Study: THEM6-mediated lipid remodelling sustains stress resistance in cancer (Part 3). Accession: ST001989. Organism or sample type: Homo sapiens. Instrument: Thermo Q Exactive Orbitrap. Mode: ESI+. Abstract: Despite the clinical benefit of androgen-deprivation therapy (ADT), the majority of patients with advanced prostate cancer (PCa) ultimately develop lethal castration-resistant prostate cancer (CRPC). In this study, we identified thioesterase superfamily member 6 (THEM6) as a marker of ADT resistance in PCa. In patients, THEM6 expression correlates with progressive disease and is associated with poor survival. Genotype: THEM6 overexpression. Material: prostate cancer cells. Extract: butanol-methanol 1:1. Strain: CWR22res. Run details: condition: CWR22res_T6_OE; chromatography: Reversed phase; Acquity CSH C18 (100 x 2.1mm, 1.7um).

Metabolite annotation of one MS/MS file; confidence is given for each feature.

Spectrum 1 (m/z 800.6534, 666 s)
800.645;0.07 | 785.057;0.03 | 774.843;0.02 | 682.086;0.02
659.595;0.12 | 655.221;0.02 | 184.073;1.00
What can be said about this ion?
Lipid: PC O-38:2 (C46H90NO7P, [M+H]+).
Peak assignments: 800.645 C46H91NO7P+ (precursor); 659.595 C43H79O4+; 184.073 C5H15NO4P+

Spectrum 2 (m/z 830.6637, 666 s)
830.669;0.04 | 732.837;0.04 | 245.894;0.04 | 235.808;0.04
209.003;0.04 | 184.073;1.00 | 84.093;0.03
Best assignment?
phosphatidylcholine; PC 39:1; C47H92NO8P; [M+H]+.
Peak assignments: 830.669 C47H93NO8P+ (precursor); 184.073 C5H15NO4P+

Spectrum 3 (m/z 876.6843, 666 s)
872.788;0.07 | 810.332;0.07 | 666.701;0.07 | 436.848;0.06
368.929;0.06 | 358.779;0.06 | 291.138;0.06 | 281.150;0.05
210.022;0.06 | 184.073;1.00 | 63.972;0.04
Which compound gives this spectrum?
ether phosphatidylcholine; PC O-44:6; C52H94NO7P; [M+H]+.
Peak assignments: 291.138 C20H19O2+; 281.150 C12H26O5P+; 184.073 C5H15NO4P+

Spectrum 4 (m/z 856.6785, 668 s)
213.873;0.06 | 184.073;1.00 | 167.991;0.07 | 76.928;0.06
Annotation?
Likely formula C49H94NO8P ([M+H]+, ion C49H95NO8P+). Class: Glycerophospholipids.
Peak assignments: 184.073 C5H15NO4P+

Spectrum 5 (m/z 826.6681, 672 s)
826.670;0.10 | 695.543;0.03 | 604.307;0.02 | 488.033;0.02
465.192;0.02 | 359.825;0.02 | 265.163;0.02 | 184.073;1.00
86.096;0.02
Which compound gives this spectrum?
ether phosphatidylcholine; PC O-40:3; C48H92NO7P; [M+H]+.
Peak assignments: 826.670 C48H93NO7P+ (precursor); 184.073 C5H15NO4P+

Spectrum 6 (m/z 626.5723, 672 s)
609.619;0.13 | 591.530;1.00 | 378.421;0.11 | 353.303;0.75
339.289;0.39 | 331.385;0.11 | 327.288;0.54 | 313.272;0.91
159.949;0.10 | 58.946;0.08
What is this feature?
Fragments are those of a diacylglycerol. Mass fits DG 35:1, C38H72O5, as [M+NH4]+.
Peak assignments: 353.303 C22H41O3+; 339.289 C21H39O3+; 327.288 C20H39O3+; 313.272 C19H37O3+

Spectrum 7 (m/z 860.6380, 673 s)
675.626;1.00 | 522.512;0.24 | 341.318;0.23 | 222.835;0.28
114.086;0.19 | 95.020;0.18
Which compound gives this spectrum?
PS 41:1, C47H90NO10P, [M+H]+; phosphatidylserine by its class-specific fragments.
Peak assignments: 675.626 C44H83O4+; 341.318 C25H41+

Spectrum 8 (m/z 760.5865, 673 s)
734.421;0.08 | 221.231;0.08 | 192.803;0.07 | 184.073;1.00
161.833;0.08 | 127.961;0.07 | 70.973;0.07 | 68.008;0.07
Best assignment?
phosphatidylcholine; PC 34:1; C42H82NO8P; [M+H]+.
Peak assignments: 184.073 C5H15NO4P+
